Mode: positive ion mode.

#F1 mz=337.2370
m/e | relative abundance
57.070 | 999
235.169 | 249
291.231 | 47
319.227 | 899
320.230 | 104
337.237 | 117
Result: C20H33O4+; most likely C20H32O4 as [M+H]+. No structure assigned. It comes off at 264 s.
Peaks:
  m/z 337.237 C20H33O4+ (precursor)
  m/z 319.227 C20H31O3+ (loss of H2O)
  m/z 291.231 C19H31O2+ (loss of CH2O2)
  m/z 235.169 C15H23O2+
  m/z 57.070 C4H9+

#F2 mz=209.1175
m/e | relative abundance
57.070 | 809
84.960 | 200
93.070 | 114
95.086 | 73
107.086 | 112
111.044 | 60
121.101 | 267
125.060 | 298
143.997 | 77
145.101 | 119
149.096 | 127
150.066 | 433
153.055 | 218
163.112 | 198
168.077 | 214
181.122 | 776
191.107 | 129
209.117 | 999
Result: Composition C12H17O3+; not identified further. It comes off at 251 s.
Peaks:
  m/z 209.117 C12H17O3+ (precursor)
  m/z 191.107 C12H15O2+ (loss of H2O)
  m/z 181.122 C11H17O2+ (loss of CO)
  m/z 163.112 C11H15O+ (loss of CH2O2)
  m/z 153.055 C8H9O3+ (loss of C4H8)
  m/z 149.096 C10H13O+ (loss of C2H4O2)
  m/z 145.101 C11H13+ (loss of CH2O2 + H2O)
  m/z 125.060 C7H9O2+ (loss of C5H8O)
  m/z 121.101 C9H13+ (loss of C3H4O3)
  m/z 111.044 C6H7O2+ (loss of C6H10O)
  m/z 107.086 C8H11+
  m/z 95.086 C7H11+
  m/z 93.070 C7H9+
  m/z 57.070 C4H9+

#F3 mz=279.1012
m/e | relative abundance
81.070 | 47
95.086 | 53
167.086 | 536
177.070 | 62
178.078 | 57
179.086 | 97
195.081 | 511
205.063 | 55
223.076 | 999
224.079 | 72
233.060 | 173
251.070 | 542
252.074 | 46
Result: C18H15O3+; most likely C18H14O3 as [M+H]+. No structure assigned. It comes off at 261 s.
Chance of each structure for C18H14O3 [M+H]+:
  2-ethoxy-3-phenylnaphthalene-1,4-dione, CCOC1=C(c2ccccc2)C(=O)c2ccccc2C1=O, p=0.34
  2-ethoxy-6-phenylnaphthalene-1,4-dione, CCOC1=CC(=O)c2cc(-c3ccccc3)ccc2C1=O, p=0.12
  2-(4-ethoxyphenyl)naphthalene-1,4-dione, CCOc1ccc(C2=CC(=O)c3ccccc3C2=O)cc1, p=0.05
  2-ethoxy-5-phenylnaphthalene-1,4-dione, CCOC1=CC(=O)c2c(cccc2-c2ccccc2)C1=O, p=0.03
  other, p=0.46
Peaks:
  m/z 251.070 C16H11O3+ (loss of C2H4)
  m/z 233.060 C16H9O2+ (loss of C2H6O)
  m/z 223.076 C15H11O2+ (loss of C3H4O)
  m/z 195.081 C14H11O+ (loss of C4H4O2)
  m/z 179.086 C14H11+
  m/z 177.070 C14H9+
  m/z 167.086 C13H11+
  m/z 81.070 C6H9+

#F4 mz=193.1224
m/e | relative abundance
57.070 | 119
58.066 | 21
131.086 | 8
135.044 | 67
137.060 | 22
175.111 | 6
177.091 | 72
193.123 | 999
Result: Composition C12H17O2+; not identified further. It comes off at 247 s.
Peaks:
  m/z 193.123 C12H17O2+ (precursor)
  m/z 177.091 C11H13O2+ (loss of CH4)
  m/z 175.111 C12H15O+ (loss of H2O)
  m/z 137.060 C8H9O2+ (loss of C4H8)
  m/z 135.044 C8H7O2+ (loss of C4H10)
  m/z 131.086 C10H11+ (loss of C2H6O2)
  m/z 57.070 C4H9+

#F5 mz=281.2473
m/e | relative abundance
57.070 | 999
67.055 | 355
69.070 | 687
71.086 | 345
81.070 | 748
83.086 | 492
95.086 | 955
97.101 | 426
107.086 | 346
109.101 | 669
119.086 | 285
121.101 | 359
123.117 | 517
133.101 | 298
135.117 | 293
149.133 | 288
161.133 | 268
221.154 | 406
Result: Composition C18H33O2+; not identified further. It comes off at 249 s.
Peaks:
  m/z 149.133 C11H17+
  m/z 135.117 C10H15+
  m/z 133.101 C10H13+
  m/z 123.117 C9H15+
  m/z 121.101 C9H13+
  m/z 119.086 C9H11+
  m/z 109.101 C8H13+
  m/z 107.086 C8H11+
  m/z 97.101 C7H13+
  m/z 95.086 C7H11+
  m/z 83.086 C6H11+
  m/z 81.070 C6H9+
  m/z 71.086 C5H11+
  m/z 69.070 C5H9+
  m/z 67.055 C5H7+
  m/z 57.070 C4H9+

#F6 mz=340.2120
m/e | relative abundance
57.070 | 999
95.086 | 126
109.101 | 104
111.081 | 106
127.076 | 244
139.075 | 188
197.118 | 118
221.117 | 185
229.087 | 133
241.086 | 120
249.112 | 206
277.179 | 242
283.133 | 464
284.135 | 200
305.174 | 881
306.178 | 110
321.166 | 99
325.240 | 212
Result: C18H30NO5+; most likely C18H26O5 as [M+NH4]+. No structure assigned. It comes off at 241 s.
Peaks:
  m/z 305.174 C18H25O4+ (loss of H2O + NH3)
  m/z 277.179 C17H25O3+ (loss of CH5NO2)
  m/z 221.117 C13H17O3+
  m/z 197.118 C11H17O3+
  m/z 139.075 C8H11O2+
  m/z 127.076 C7H11O2+
  m/z 111.081 C7H11O+
  m/z 109.101 C8H13+
  m/z 95.086 C7H11+
  m/z 57.070 C4H9+

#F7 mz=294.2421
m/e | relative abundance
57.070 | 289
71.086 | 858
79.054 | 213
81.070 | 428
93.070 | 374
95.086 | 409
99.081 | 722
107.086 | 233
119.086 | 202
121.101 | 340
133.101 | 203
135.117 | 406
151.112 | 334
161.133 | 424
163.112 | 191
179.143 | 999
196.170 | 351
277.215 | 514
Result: Composition C18H32NO2+; not identified further. It comes off at 245 s.
Peaks:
  m/z 277.215 C18H29O2+ (loss of NH3)
  m/z 196.170 C12H22NO+ (loss of C6H10O)
  m/z 179.143 C12H19O+
  m/z 163.112 C11H15O+
  m/z 161.133 C12H17+
  m/z 151.112 C10H15O+
  m/z 135.117 C10H15+
  m/z 133.101 C10H13+
  m/z 121.101 C9H13+
  m/z 119.086 C9H11+
  m/z 107.086 C8H11+
  m/z 99.081 C6H11O+
  m/z 95.086 C7H11+
  m/z 93.070 C7H9+
  m/z 81.070 C6H9+
  m/z 79.054 C6H7+
  m/z 71.086 C5H11+
  m/z 57.070 C4H9+

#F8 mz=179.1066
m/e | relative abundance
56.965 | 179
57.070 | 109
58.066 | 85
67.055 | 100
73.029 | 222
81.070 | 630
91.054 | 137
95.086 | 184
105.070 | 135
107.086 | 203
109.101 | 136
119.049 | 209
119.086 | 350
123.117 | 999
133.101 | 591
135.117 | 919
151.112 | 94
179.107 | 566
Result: Composition C11H15O2+; not identified further. It comes off at 244 s.
Peaks:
  m/z 179.107 C11H15O2+ (precursor)
  m/z 151.112 C10H15O+ (loss of CO)
  m/z 135.117 C10H15+ (loss of CO2)
  m/z 133.101 C10H13+ (loss of CH2O2)
  m/z 123.117 C9H15+ (loss of C2O2)
  m/z 119.086 C9H11+ (loss of C2H4O2)
  m/z 119.049 C8H7O+ (loss of C3H8O)
  m/z 109.101 C8H13+ (loss of C3H2O2)
  m/z 107.086 C8H11+ (loss of C3H4O2)
  m/z 105.070 C8H9+ (loss of C3H6O2)
  m/z 95.086 C7H11+ (loss of C4H4O2)
  m/z 91.054 C7H7+ (loss of C4H8O2)
  m/z 81.070 C6H9+ (loss of C5H6O2)
  m/z 73.029 C3H5O2+
  m/z 67.055 C5H7+
  m/z 57.070 C4H9+

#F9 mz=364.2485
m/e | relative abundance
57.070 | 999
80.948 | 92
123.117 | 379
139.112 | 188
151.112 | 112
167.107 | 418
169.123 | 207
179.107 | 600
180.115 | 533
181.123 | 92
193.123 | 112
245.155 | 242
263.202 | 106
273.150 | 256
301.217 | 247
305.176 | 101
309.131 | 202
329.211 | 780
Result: C21H34NO4+; most likely C21H30O4 as [M+NH4]+. No structure assigned. It comes off at 262 s.
Peaks:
  m/z 329.211 C21H29O3+ (loss of H2O + NH3)
  m/z 305.176 C18H25O4+ (loss of C3H9N)
  m/z 301.217 C20H29O2+ (loss of CH5NO2)
  m/z 245.155 C16H21O2+
  m/z 193.123 C12H17O2+
  m/z 181.123 C11H17O2+
  m/z 180.115 C11H16O2+•
  m/z 179.107 C11H15O2+
  m/z 169.123 C10H17O2+
  m/z 167.107 C10H15O2+
  m/z 151.112 C10H15O+
  m/z 139.112 C9H15O+
  m/z 123.117 C9H15+
  m/z 57.070 C4H9+

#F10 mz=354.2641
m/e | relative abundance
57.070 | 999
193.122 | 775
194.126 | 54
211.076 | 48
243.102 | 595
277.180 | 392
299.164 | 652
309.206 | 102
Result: C20H36NO4+; most likely C20H32O4 as [M+NH4]+. No structure assigned. It comes off at 256 s.
Peaks:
  m/z 309.206 C18H29O4+ (loss of C2H7N)
  m/z 277.180 C17H25O3+ (loss of C3H11NO)
  m/z 193.122 C12H17O2+
  m/z 57.070 C4H9+

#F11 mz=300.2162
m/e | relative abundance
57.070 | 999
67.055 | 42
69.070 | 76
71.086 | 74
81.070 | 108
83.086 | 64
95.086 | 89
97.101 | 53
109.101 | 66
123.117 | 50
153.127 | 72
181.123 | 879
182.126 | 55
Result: C16H30NO4+; most likely C16H26O4 as [M+NH4]+. No structure assigned. It comes off at 247 s.
Peaks:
  m/z 181.123 C11H17O2+
  m/z 153.127 C10H17O+
  m/z 123.117 C9H15+
  m/z 109.101 C8H13+
  m/z 97.101 C7H13+
  m/z 95.086 C7H11+
  m/z 83.086 C6H11+
  m/z 81.070 C6H9+
  m/z 71.086 C5H11+
  m/z 69.070 C5H9+
  m/z 67.055 C5H7+
  m/z 57.070 C4H9+

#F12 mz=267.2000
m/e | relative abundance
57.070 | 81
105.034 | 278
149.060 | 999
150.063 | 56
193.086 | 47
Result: No confident match or formula. It comes off at 246 s.

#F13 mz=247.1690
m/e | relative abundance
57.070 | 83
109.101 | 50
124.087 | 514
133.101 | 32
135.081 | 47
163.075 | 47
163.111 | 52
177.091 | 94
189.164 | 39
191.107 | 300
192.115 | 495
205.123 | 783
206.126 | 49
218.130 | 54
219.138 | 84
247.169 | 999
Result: Composition C16H23O2+; not identified further. It comes off at 241 s.
Peaks:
  m/z 247.169 C16H23O2+ (precursor)
  m/z 219.138 C14H19O2+ (loss of C2H4)
  m/z 205.123 C13H17O2+ (loss of C3H6)
  m/z 192.115 C12H16O2+•
  m/z 191.107 C12H15O2+ (loss of C4H8)
  m/z 189.164 C14H21+ (loss of C2H2O2)
  m/z 177.091 C11H13O2+ (loss of C5H10)
  m/z 163.111 C11H15O+ (loss of C5H8O)
  m/z 163.075 C10H11O2+ (loss of C6H12)
  m/z 135.081 C9H11O+
  m/z 133.101 C10H13+
  m/z 109.101 C8H13+
  m/z 57.070 C4H9+

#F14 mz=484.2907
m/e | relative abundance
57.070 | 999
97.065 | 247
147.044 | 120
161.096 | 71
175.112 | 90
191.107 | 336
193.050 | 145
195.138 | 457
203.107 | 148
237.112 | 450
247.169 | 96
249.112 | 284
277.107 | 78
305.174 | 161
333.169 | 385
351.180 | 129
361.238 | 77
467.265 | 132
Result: C25H42NO8+; most likely C25H38O8 as [M+NH4]+. No structure assigned. It comes off at 241 s.
Peaks:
  m/z 467.265 C25H39O8+ (loss of NH3)
  m/z 361.238 C22H33O4+
  m/z 351.180 C19H27O6+
  m/z 305.174 C18H25O4+
  m/z 249.112 C14H17O4+
  m/z 247.169 C16H23O2+
  m/z 237.112 C13H17O4+
  m/z 203.107 C13H15O2+
  m/z 195.138 C12H19O2+
  m/z 193.050 C10H9O4+
  m/z 191.107 C12H15O2+
  m/z 175.112 C12H15O+
  m/z 161.096 C11H13O+
  m/z 147.044 C9H7O2+
  m/z 97.065 C6H9O+
  m/z 57.070 C4H9+

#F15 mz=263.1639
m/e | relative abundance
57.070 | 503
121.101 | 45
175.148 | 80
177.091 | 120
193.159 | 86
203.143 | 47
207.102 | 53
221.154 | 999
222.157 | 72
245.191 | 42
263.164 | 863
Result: Composition C16H23O3+; not identified further. It comes off at 241 s.
Peaks:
  m/z 263.164 C16H23O3+ (precursor)
  m/z 221.154 C14H21O2+ (loss of C2H2O)
  m/z 207.102 C12H15O3+ (loss of C4H8)
  m/z 203.143 C14H19O+ (loss of C2H4O2)
  m/z 193.159 C13H21O+ (loss of C3H2O2)
  m/z 177.091 C11H13O2+ (loss of C5H10O)
  m/z 175.148 C13H19+ (loss of C3H4O3)
  m/z 121.101 C9H13+
  m/z 57.070 C4H9+

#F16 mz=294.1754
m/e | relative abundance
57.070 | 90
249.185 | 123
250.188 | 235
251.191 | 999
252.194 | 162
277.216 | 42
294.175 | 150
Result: No annotation. It comes off at 252 s.

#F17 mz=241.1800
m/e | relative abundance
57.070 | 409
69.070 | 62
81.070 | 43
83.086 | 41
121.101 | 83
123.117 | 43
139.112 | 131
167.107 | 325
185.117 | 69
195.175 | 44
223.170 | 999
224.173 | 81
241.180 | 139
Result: C14H25O3+; most likely C14H24O3 as [M+H]+. No structure assigned. It comes off at 240 s.
Peaks:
  m/z 241.180 C14H25O3+ (precursor)
  m/z 223.170 C14H23O2+ (loss of H2O)
  m/z 195.175 C13H23O+ (loss of CH2O2)
  m/z 185.117 C10H17O3+ (loss of C4H8)
  m/z 167.107 C10H15O2+ (loss of C4H10O)
  m/z 139.112 C9H15O+
  m/z 123.117 C9H15+
  m/z 121.101 C9H13+
  m/z 83.086 C6H11+
  m/z 81.070 C6H9+
  m/z 69.070 C5H9+
  m/z 57.070 C4H9+

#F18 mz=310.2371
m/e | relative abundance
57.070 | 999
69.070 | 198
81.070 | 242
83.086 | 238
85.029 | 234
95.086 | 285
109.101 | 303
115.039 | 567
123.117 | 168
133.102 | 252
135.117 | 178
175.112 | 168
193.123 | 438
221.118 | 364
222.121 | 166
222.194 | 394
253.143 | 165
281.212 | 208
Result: Composition C18H32NO3+; not identified further. It comes off at 261 s.
Peaks:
  m/z 281.212 C17H29O3+ (loss of CH3N)
  m/z 193.123 C12H17O2+
  m/z 135.117 C10H15+
  m/z 133.102 C10H13+
  m/z 123.117 C9H15+
  m/z 115.039 C5H7O3+
  m/z 109.101 C8H13+
  m/z 95.086 C7H11+
  m/z 85.029 C4H5O2+
  m/z 83.086 C6H11+
  m/z 81.070 C6H9+
  m/z 69.070 C5H9+
  m/z 57.070 C4H9+

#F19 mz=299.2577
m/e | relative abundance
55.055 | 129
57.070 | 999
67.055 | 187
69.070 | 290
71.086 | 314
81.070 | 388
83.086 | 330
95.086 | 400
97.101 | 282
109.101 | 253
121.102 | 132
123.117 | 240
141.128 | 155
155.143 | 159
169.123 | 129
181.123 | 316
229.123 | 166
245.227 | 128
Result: Composition C18H35O3+; not identified further. Class: Fatty Acyls. It comes off at 249 s.
Peaks:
  m/z 245.227 C18H29+ (loss of 3 H2O)
  m/z 169.123 C10H17O2+
  m/z 155.143 C10H19O+
  m/z 141.128 C9H17O+
  m/z 123.117 C9H15+
  m/z 121.102 C9H13+
  m/z 109.101 C8H13+
  m/z 97.101 C7H13+
  m/z 95.086 C7H11+
  m/z 83.086 C6H11+
  m/z 81.070 C6H9+
  m/z 71.086 C5H11+
  m/z 69.070 C5H9+
  m/z 67.055 C5H7+
  m/z 57.070 C4H9+
  m/z 55.055 C4H7+

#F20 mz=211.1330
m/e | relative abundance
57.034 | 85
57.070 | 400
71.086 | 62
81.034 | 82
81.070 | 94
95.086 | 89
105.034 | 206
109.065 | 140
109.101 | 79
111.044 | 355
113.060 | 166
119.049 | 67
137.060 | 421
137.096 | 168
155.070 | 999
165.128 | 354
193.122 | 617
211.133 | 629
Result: Composition C12H19O3+; not identified further. It comes off at 261 s.
Peaks:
  m/z 211.133 C12H19O3+ (precursor)
  m/z 193.122 C12H17O2+ (loss of H2O)
  m/z 165.128 C11H17O+ (loss of CH2O2)
  m/z 155.070 C8H11O3+ (loss of C4H8)
  m/z 137.096 C9H13O+ (loss of C3H6O2)
  m/z 137.060 C8H9O2+ (loss of C4H10O)
  m/z 113.060 C6H9O2+ (loss of C6H10O)
  m/z 111.044 C6H7O2+
  m/z 109.101 C8H13+
  m/z 109.065 C7H9O+
  m/z 105.034 C7H5O+
  m/z 95.086 C7H11+
  m/z 81.070 C6H9+
  m/z 81.034 C5H5O+
  m/z 71.086 C5H11+
  m/z 57.070 C4H9+
  m/z 57.034 C3H5O+

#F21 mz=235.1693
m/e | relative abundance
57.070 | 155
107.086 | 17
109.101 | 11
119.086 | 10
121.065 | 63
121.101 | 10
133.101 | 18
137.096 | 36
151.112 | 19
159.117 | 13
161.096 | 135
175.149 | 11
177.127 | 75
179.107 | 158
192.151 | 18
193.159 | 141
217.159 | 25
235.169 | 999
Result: Composition C15H23O2+; not identified further. It comes off at 260 s.
Peaks:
  m/z 235.169 C15H23O2+ (precursor)
  m/z 217.159 C15H21O+ (loss of H2O)
  m/z 193.159 C13H21O+ (loss of C2H2O)
  m/z 192.151 C13H20O+•
  m/z 179.107 C11H15O2+ (loss of C4H8)
  m/z 177.127 C12H17O+ (loss of C3H6O)
  m/z 175.149 C13H19+ (loss of C2H4O2)
  m/z 161.096 C11H13O+ (loss of C4H10O)
  m/z 159.117 C12H15+ (loss of C3H8O2)
  m/z 151.112 C10H15O+ (loss of C5H8O)
  m/z 137.096 C9H13O+ (loss of C6H10O)
  m/z 133.101 C10H13+
  m/z 121.101 C9H13+
  m/z 121.065 C8H9O+
  m/z 119.086 C9H11+
  m/z 109.101 C8H13+
  m/z 107.086 C8H11+
  m/z 57.070 C4H9+

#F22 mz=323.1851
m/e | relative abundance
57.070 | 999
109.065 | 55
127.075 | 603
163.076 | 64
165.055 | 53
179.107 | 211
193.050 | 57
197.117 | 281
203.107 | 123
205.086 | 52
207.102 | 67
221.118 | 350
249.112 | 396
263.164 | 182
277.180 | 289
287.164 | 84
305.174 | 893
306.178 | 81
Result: C18H27O5+; most likely C18H26O5 as [M+H]+. No structure assigned. It comes off at 240 s.
Peaks:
  m/z 305.174 C18H25O4+ (loss of H2O)
  m/z 287.164 C18H23O3+ (loss of 2 H2O)
  m/z 277.180 C17H25O3+ (loss of CH2O2)
  m/z 263.164 C16H23O3+ (loss of C2H4O2)
  m/z 249.112 C14H17O4+ (loss of C4H10O)
  m/z 221.118 C13H17O3+
  m/z 207.102 C12H15O3+
  m/z 205.086 C12H13O3+
  m/z 203.107 C13H15O2+
  m/z 197.117 C11H17O3+
  m/z 193.050 C10H9O4+
  m/z 179.107 C11H15O2+
  m/z 165.055 C9H9O3+
  m/z 163.076 C10H11O2+
  m/z 127.075 C7H11O2+
  m/z 109.065 C7H9O+
  m/z 57.070 C4H9+

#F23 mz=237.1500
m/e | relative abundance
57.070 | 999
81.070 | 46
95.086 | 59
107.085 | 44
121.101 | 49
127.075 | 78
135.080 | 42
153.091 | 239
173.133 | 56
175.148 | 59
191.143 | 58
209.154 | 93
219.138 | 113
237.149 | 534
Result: Composition C14H21O3+; not identified further. It comes off at 245 s.
Peaks:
  m/z 237.149 C14H21O3+ (precursor)
  m/z 219.138 C14H19O2+ (loss of H2O)
  m/z 209.154 C13H21O2+ (loss of CO)
  m/z 191.143 C13H19O+ (loss of CH2O2)
  m/z 175.148 C13H19+ (loss of CH2O3)
  m/z 173.133 C13H17+ (loss of CH2O2 + H2O)
  m/z 153.091 C9H13O2+ (loss of C5H8O)
  m/z 135.080 C9H11O+
  m/z 127.075 C7H11O2+
  m/z 121.101 C9H13+
  m/z 107.085 C8H11+
  m/z 95.086 C7H11+
  m/z 81.070 C6H9+
  m/z 57.070 C4H9+

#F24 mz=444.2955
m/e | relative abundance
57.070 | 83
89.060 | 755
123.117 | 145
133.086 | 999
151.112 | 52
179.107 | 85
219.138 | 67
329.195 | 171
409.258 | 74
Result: Composition C23H42NO7+; not identified further. It comes off at 263 s.
Peaks:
  m/z 409.258 C23H37O6+ (loss of H2O + NH3)
  m/z 329.195 C17H29O6+
  m/z 219.138 C14H19O2+
  m/z 179.107 C11H15O2+
  m/z 151.112 C10H15O+
  m/z 133.086 C6H13O3+
  m/z 123.117 C9H15+
  m/z 89.060 C4H9O2+
  m/z 57.070 C4H9+

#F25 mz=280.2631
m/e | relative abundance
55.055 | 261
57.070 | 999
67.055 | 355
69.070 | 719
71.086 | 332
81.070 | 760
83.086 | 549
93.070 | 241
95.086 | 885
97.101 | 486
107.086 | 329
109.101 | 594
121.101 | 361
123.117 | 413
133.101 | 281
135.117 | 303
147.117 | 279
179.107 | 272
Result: Composition C18H34NO+; not identified further. Class: Fatty Acyls. It comes off at 247 s.
Peaks:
  m/z 147.117 C11H15+
  m/z 135.117 C10H15+
  m/z 133.101 C10H13+
  m/z 123.117 C9H15+
  m/z 121.101 C9H13+
  m/z 109.101 C8H13+
  m/z 107.086 C8H11+
  m/z 97.101 C7H13+
  m/z 95.086 C7H11+
  m/z 93.070 C7H9+
  m/z 83.086 C6H11+
  m/z 81.070 C6H9+
  m/z 71.086 C5H11+
  m/z 69.070 C5H9+
  m/z 67.055 C5H7+
  m/z 57.070 C4H9+
  m/z 55.055 C4H7+

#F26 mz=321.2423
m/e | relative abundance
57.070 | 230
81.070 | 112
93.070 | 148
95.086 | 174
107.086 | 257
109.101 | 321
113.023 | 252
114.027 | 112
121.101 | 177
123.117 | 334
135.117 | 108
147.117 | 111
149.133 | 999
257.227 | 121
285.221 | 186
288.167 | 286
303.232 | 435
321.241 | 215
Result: Composition C20H33O3+; not identified further. Class: Prenol lipids. It comes off at 258 s.
Peaks:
  m/z 321.241 C20H33O3+ (precursor)
  m/z 303.232 C20H31O2+ (loss of H2O)
  m/z 285.221 C20H29O+ (loss of 2 H2O)
  m/z 257.227 C19H29+ (loss of CH2O2 + H2O)
  m/z 149.133 C11H17+
  m/z 147.117 C11H15+
  m/z 135.117 C10H15+
  m/z 123.117 C9H15+
  m/z 121.101 C9H13+
  m/z 113.023 C5H5O3+
  m/z 109.101 C8H13+
  m/z 107.086 C8H11+
  m/z 95.086 C7H11+
  m/z 93.070 C7H9+
  m/z 81.070 C6H9+
  m/z 57.070 C4H9+

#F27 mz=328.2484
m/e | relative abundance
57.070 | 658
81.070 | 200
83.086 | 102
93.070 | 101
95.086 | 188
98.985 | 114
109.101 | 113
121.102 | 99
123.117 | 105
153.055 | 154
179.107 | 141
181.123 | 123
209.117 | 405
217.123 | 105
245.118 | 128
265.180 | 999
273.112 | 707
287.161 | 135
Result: C18H34NO4+; most likely C18H30O4 as [M+NH4]+. No structure assigned. It comes off at 248 s.
Peaks:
  m/z 265.180 C16H25O3+ (loss of C2H9NO)
  m/z 181.123 C11H17O2+
  m/z 179.107 C11H15O2+
  m/z 153.055 C8H9O3+
  m/z 123.117 C9H15+
  m/z 121.102 C9H13+
  m/z 109.101 C8H13+
  m/z 95.086 C7H11+
  m/z 93.070 C7H9+
  m/z 83.086 C6H11+
  m/z 81.070 C6H9+
  m/z 57.070 C4H9+

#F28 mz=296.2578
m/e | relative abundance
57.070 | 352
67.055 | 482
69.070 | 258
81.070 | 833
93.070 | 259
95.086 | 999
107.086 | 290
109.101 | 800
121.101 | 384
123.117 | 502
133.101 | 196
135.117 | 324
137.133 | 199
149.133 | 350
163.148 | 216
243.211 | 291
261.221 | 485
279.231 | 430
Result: Composition C18H34NO2+; not identified further. It comes off at 258 s.
Peaks:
  m/z 279.231 C18H31O2+ (loss of NH3)
  m/z 261.221 C18H29O+ (loss of H2O + NH3)
  m/z 243.211 C18H27+ (loss of 2 H2O + NH3)
  m/z 163.148 C12H19+
  m/z 149.133 C11H17+
  m/z 137.133 C10H17+
  m/z 135.117 C10H15+
  m/z 133.101 C10H13+
  m/z 123.117 C9H15+
  m/z 121.101 C9H13+
  m/z 109.101 C8H13+
  m/z 107.086 C8H11+
  m/z 95.086 C7H11+
  m/z 93.070 C7H9+
  m/z 81.070 C6H9+
  m/z 69.070 C5H9+
  m/z 67.055 C5H7+
  m/z 57.070 C4H9+

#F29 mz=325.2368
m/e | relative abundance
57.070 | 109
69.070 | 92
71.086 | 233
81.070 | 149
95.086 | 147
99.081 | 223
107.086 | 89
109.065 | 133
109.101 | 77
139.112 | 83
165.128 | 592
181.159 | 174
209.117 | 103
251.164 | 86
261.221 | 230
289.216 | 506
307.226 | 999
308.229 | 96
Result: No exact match. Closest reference: FA 18:2;O ([M+H]+ 297.2424), shifted by +27.9949 (+CO). Likely C19H32O4, observed as [M+H]+. Treat the relationship as a lead only. It comes off at 254 s.
Peaks:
  m/z 307.226 C19H31O3+ (loss of H2O)
  m/z 289.216 C19H29O2+ (loss of 2 H2O)
  m/z 261.221 C18H29O+ (loss of CH2O2 + H2O)
  m/z 251.164 C15H23O3+ (loss of C4H10O)
  m/z 181.159 C12H21O+
  m/z 165.128 C11H17O+
  m/z 139.112 C9H15O+
  m/z 109.101 C8H13+
  m/z 109.065 C7H9O+
  m/z 107.086 C8H11+
  m/z 99.081 C6H11O+
  m/z 95.086 C7H11+
  m/z 81.070 C6H9+

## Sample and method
Source given for the study: environmental samples
Acquired on: Q Exactive
Preparation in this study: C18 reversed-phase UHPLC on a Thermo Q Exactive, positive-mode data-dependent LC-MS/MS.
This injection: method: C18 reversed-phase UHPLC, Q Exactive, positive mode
Title: EMP 500 Metabolomics
